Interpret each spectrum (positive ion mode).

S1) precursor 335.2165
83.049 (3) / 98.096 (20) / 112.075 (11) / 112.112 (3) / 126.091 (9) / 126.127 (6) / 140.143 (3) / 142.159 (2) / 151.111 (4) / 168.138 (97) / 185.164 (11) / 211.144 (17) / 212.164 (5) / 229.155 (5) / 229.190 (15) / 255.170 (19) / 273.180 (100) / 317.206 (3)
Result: Ion C15H31N2O6+, likely [M+H]+ of C15H30N2O6; structure open. Class: Carboxylic acids and derivatives. Confidence 1.00. Retention time: 161 s.
Annotated peaks: 98.096 C6H12N+; 112.075 C6H10NO+; 126.091 C7H12NO+; 126.127 C8H16N+; 168.138 C10H18NO+; 185.164 C10H21N2O+; 212.164 C12H22NO2+; 229.190 C12H25N2O2+; 255.170 C13H23N2O3+ (C2H8O3 lost); 273.180 C13H25N2O4+ (C2H6O2 lost)
Chance of each structure for C15H30N2O6 [M+H]+: CC(CCNC(=O)OCCO)CC(C)(C)CNC(=O)OCCO (0.19); CC(CNC(=O)OCCO)CC(C)(C)CCNC(=O)OCCO (0.11); O=C(NCCCCCCCCCNC(=O)OCCO)OCCO (in silico) (0.04); not listed (0.66)

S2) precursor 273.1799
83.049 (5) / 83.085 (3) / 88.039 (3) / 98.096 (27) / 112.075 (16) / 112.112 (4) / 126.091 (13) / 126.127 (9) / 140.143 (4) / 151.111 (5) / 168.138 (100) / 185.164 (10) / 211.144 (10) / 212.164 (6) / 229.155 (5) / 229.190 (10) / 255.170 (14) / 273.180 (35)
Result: Ion formula C13H25N2O4+; adduct and structure open. Confidence 1.00. Retention time: 161 s.
Annotated peaks: 83.049 C5H7O+; 98.096 C6H12N+; 112.075 C6H10NO+; 126.091 C7H12NO+; 126.127 C8H16N+; 151.111 C10H15O+; 168.138 C10H18NO+; 185.164 C10H21N2O+ (C3H4O3 lost); 211.144 C11H19N2O2+ (C2H6O2 lost); 212.164 C12H22NO2+ (CH3NO2 lost); 229.155 C11H21N2O3+ (C2H4O lost); 229.190 C12H25N2O2+ (CO2 lost); 255.170 C13H23N2O3+ (H2O lost); 273.180 C13H25N2O4+ precursor

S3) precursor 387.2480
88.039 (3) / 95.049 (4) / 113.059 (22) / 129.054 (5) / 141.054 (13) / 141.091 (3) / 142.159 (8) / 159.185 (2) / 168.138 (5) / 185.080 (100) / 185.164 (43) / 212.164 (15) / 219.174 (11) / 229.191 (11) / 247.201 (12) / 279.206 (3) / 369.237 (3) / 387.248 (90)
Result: Ion C19H35N2O6+, likely [M+H]+ of C19H34N2O6; structure open. Confidence 0.97. Retention time: 163 s.
Annotated peaks: 113.059 C6H9O2+; 129.054 C6H9O3+; 141.054 C7H9O3+; 142.159 C9H20N+; 168.138 C10H18NO+; 185.080 C9H13O4+; 185.164 C10H21N2O+; 212.164 C12H22NO2+; 219.174 C15H23O+; 229.191 C12H25N2O2+; 247.201 C12H27N2O3+; 387.248 C19H35N2O6+ precursor

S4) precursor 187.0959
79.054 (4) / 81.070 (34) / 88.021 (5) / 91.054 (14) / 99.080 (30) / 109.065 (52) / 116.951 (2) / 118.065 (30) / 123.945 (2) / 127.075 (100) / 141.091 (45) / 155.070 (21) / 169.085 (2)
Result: Ion C9H15O4+, likely [M+H]+ of C9H14O4; structure open. Confidence 0.89. Retention time: 164 s.
Annotated peaks: 79.054 C6H7+; 81.070 C6H9+; 91.054 C7H7+ (C2H8O4 lost); 99.080 C6H11O+ (C3H4O3 lost); 109.065 C7H9O+ (C2H6O3 lost); 127.075 C7H11O2+ (C2H4O2 lost); 141.091 C8H13O2+ (CH2O2 lost); 155.070 C8H11O3+ (CH4O lost)

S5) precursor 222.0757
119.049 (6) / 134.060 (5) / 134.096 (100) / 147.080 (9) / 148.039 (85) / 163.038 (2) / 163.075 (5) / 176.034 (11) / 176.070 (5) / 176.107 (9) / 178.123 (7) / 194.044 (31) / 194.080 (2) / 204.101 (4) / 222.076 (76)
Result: Ion C11H12NO4+, likely [M+H]+ of C11H11NO4; structure open. Confidence 0.81. Retention time: 164 s.
Annotated peaks: 119.049 C8H7O+; 134.060 C8H8NO+ (C3H4O3 lost); 134.096 C9H12N+ (C2O4 lost); 147.080 C10H11O+ (CHNO3 lost); 148.039 C8H6NO2+ (C3H6O2 lost); 163.075 C10H11O2+ (CHNO2 lost); 176.034 C9H6NO3+ (C2H6O lost); 176.070 C10H10NO2+ (CH2O2 lost); 194.044 C9H8NO4+ (C2H4 lost); 222.076 C11H12NO4+ precursor

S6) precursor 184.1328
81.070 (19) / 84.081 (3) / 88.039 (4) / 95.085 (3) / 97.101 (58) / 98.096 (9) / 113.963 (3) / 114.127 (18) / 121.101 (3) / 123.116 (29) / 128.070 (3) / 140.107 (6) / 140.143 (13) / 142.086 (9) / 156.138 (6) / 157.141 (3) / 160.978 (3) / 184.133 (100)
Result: Ion formula C10H18NO2+; adduct and structure open. Confidence 1.00. Retention time: 164 s.
Annotated peaks: 81.070 C6H9+; 84.081 C5H10N+; 88.039 C3H6NO2+ (C7H12 lost); 95.085 C7H11+ (C3H7NO2 lost); 97.101 C7H13+ (C3H5NO2 lost); 98.096 C6H12N+ (C4H6O2 lost); 114.127 C7H16N+ (C3H2O2 lost); 121.101 C9H13+ (CH5NO2 lost); 123.116 C9H15+ (CH3NO2 lost); 128.070 C6H10NO2+ (C4H8 lost); 140.107 C8H14NO+ (C2H4O lost); 140.143 C9H18N+ (CO2 lost); 142.086 C7H12NO2+ (C3H6 lost); 156.138 C9H18NO+ (CO lost); 184.133 C10H18NO2+ precursor

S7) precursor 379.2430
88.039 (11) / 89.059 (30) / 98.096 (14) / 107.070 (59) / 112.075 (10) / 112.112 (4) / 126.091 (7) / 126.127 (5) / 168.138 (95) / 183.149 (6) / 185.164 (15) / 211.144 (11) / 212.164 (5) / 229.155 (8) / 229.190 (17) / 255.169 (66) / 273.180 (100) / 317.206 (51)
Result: Ion C17H35N2O7+, likely [M+H]+ of C17H34N2O7; structure open. Class: Carboxylic acids and derivatives. Confidence 0.95. Retention time: 165 s.
Annotated peaks: 88.039 C3H6NO2+; 89.059 C4H9O2+; 98.096 C6H12N+; 107.070 C4H11O3+; 112.075 C6H10NO+; 126.091 C7H12NO+; 126.127 C8H16N+; 168.138 C10H18NO+; 183.149 C10H19N2O+; 185.164 C10H21N2O+; 212.164 C12H22NO2+; 229.155 C11H21N2O3+; 229.190 C12H25N2O2+; 273.180 C13H25N2O4+; 317.206 C15H29N2O5+ (C2H6O2 lost)

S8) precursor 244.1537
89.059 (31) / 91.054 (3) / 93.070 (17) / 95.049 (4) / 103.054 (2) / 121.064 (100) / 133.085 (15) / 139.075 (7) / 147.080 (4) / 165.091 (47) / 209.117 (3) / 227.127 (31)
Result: Ion formula C12H22NO4+; adduct and structure open. Class: Phenol ethers. Confidence 0.99. Retention time: 166 s.
Annotated peaks: 89.059 C4H9O2+; 93.070 C7H9+; 121.064 C8H9O+; 133.085 C6H13O3+; 139.075 C8H11O2+; 147.080 C10H11O+ (C2H11NO3 lost); 165.091 C10H13O2+ (C2H9NO2 lost); 227.127 C12H19O4+ (NH3 lost)

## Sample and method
Organism or sample type: Homo sapiens
Mass spectrometer: Q Exactive
Clinical group: no disease reported
Material: tooth powder
Extract: methanol-water (1:1)
Method: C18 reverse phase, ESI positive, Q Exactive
Data set: phase2 1000 teeth
MassIVE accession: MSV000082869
